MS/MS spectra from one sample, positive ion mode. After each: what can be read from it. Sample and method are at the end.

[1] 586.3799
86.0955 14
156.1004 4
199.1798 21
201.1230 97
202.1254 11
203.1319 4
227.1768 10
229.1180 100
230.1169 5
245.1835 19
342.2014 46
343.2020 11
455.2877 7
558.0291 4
Ion C28H52N5O8+, likely [M+H]+ of C28H51N5O8; structure open. RT 253 s.
Fragment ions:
- 86.0955 C5H12N+
- 156.1004 C8H14NO2+
- 199.1798 C11H23N2O+
- 201.1230 C9H17N2O3+
- 229.1180 C10H17N2O4+
- 230.1169 C14H16NO2+
- 342.2014 C16H28N3O5+
- 455.2877 C27H39N2O4+

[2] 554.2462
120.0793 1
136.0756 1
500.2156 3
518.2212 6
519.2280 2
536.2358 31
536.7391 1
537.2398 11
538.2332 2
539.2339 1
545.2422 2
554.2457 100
Formula only (level 4): C31H29F2N7O, [M+H]+. RT 243 s.
Fragment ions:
- 120.0793 C8H10N+
- 136.0756 C8H10NO+
- 518.2212 C31H27FN6O+•
- 519.2280 C31H28FN6O+
- 536.2358 C31H28F2N7+
- 554.2457 precursor

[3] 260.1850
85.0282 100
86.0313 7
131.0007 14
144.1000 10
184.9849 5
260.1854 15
Ion formula C13H26NO4+; adduct and structure open. Class: Fatty Acyls. RT 187 s.
Fragment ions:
- 85.0282 C4H5O2+
- 260.1854 precursor

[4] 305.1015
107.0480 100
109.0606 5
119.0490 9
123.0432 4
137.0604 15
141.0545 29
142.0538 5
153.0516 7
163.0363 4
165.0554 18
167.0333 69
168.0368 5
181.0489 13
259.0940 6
Ion C16H17O6+, likely [M+H]+ of C16H16O6; structure open. Class: Linear 1,3-diarylpropanoids. RT 259 s.
Fragment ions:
- 107.0480 C7H7O+
- 119.0490 C8H7O+
- 123.0432 C7H7O2+
- 141.0545 C7H9O3+
- 167.0333 C8H7O4+
- 181.0489 C9H9O4+
- 259.0940 C15H15O4+
Structure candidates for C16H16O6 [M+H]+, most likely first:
- COc1cc(O)c(C(=O)C(O)Cc2ccc(O)cc2)c(O)c1, p=0.13
- not listed, p=0.87

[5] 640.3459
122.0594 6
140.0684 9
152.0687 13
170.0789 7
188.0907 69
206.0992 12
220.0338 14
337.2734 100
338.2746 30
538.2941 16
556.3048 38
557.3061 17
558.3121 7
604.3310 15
Ion C29H55NO12P+, likely [M+H]+ of C29H54NO12P; structure open. RT 366 s.
Fragment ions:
- 122.0594 C7H8NO+
- 188.0907 C8H14NO4+
- 337.2734 C21H37O3+
- 538.2941 C21H49NO12P+
Structure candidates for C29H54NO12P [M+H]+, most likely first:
- CCCCCC=CCC=CCCCCCCCC(=O)OCC(O)COP(=O)(O)OCCNCC1(O)OCC(O)C(O)C1O, p=0.44
- CCCCCC=CCC=CCCCCCCCC(=O)OC(CO)COP(=O)(O)OCCNCC1(O)OCC(O)C(O)C1O, p=0.27
- Hexosyl LPE 18:2, CCCCCC=CCC=CCCCCCCCC(=O)OC(CO)COP(=O)(O)OCCNC1OC(CO)C(O)C(O)C1O, p=0.06
- not listed, p=0.23

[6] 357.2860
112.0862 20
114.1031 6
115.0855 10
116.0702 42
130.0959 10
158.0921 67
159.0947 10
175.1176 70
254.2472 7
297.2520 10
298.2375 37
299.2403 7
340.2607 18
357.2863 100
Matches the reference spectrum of Arg-C12:0. Formula C18H36N4O3, ion [M+H]+, structure CCCCCCCCCCCC(=O)NC(CCCN=C(N)N)C(=O)O. The spectrum does not place double bonds or branches. RT 306 s.
Fragment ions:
- 112.0862 C5H10N3+
- 115.0855 C5H11N2O+
- 116.0702 C5H10NO2+
- 130.0959 C5H12N3O+
- 158.0921 C6H12N3O2+
- 175.1176 C6H15N4O2+
- 254.2472 C16H32NO+
- 297.2520 C17H33N2O2+
- 298.2375 C17H32NO3+
- 357.2863 precursor

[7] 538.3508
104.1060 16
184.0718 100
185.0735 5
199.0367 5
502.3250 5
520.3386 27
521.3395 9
Ion C26H53NO8P+, likely [M+H]+ of C26H52NO8P; structure open. RT 331 s.
Fragment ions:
- 104.1060 C5H14NO+
- 184.0718 C5H15NO4P+
- 502.3250 C26H49NO6P+
- 520.3386 C26H51NO7P+

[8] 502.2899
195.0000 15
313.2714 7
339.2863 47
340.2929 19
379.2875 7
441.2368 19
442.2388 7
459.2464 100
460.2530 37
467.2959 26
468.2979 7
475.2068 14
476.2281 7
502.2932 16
Ion C23H46NNaO7P+, likely [M+Na]+ of C23H46NO7P; structure open. Class: Glycerophospholipids. RT 397 s.
Fragment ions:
- 313.2714 C19H37O3+
- 441.2368 C21H39NaO6P+
- 459.2464 C21H41NaO7P+
- 502.2932 precursor

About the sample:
Organism: Mus musculus
Instrument: impact
Method: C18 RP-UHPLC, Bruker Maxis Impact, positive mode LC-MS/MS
